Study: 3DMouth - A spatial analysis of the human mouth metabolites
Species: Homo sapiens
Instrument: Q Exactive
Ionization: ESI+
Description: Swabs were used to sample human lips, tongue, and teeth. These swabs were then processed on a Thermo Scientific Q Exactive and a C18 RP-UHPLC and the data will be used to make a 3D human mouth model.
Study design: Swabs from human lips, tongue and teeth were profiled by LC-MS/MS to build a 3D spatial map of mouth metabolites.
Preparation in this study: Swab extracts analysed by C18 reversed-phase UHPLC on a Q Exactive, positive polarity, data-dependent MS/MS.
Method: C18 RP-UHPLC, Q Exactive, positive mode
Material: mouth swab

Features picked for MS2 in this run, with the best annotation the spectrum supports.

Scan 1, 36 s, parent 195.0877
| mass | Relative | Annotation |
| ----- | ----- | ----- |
| 89.060 | 6 |  |
| 135.055 | 21 | C7H7N2O+ (CH4N2O lost) |
| 161.034 | 11 |  |
| 172.992 | 4 |  |
| 178.061 | 100 | C8H8N3O2+ (NH3 lost) |
| 179.065 | 11 |  |
Interpretation: Composition C8H11N4O2+; not identified further.
Structure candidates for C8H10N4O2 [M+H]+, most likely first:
[3-(carbamoylamino)phenyl]urea, NC(=O)Nc1cccc(NC(N)=O)c1, p=0.38
3-(2-carbamoylhydrazinyl)benzamide, NC(=O)NNc1cccc(C(N)=O)c1, p=0.04
other, p=0.58

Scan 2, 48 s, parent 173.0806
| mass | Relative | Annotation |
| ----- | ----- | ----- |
| 83.050 | 22 | C5H7O+ (C3H6O3 lost) |
| 87.044 | 6 | C4H7O2+ (C4H6O2 lost) |
| 100.076 | 8 |  |
| 101.060 | 26 | C5H9O2+ (C3H4O2 lost) |
| 105.935 | 12 |  |
| 111.044 | 51 | C6H7O2+ (C2H6O2 lost) |
| 114.091 | 14 |  |
| 123.945 | 13 |  |
| 128.143 | 7 |  |
| 128.951 | 31 |  |
| 129.055 | 32 | C6H9O3+ (C2H4O lost) |
| 142.039 | 7 |  |
| 146.961 | 28 |  |
| 148.979 | 6 |  |
| 149.940 | 10 |  |
| 150.027 | 8 |  |
| 155.070 | 53 |  |
| 173.081 | 100 | precursor |
Interpretation: Composition C8H13O4+; not identified further. May be an in-source fragment.

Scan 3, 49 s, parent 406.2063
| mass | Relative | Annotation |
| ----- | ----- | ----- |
| 111.045 | 6 | C6H7O2+ |
| 140.069 | 5 |  |
| 155.070 | 84 |  |
| 156.076 | 5 |  |
| 173.083 | 34 |  |
| 198.187 | 6 | C12H24NO+ |
| 217.111 | 21 |  |
| 263.026 | 9 |  |
| 280.030 | 4 |  |
| 335.049 | 14 |  |
| 389.180 | 100 | C18H29O9+ (NH3 lost) |
| 390.189 | 21 |  |
Interpretation: Composition C18H32NO9+; not identified further. Class: Carboxylic acids and derivatives.

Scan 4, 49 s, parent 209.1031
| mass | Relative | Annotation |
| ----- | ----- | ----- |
| 149.071 | 24 | C8H9N2O+ (CH4N2O lost) |
| 175.050 | 11 |  |
| 192.076 | 100 | C9H10N3O2+ (NH3 lost) |
| 193.080 | 12 |  |
| 209.103 | 4 | precursor |
Interpretation: Composition C9H13N4O2+; not identified further.

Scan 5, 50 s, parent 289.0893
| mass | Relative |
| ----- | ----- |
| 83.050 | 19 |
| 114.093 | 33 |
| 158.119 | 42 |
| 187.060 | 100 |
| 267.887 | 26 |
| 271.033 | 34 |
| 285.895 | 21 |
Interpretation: No annotation.
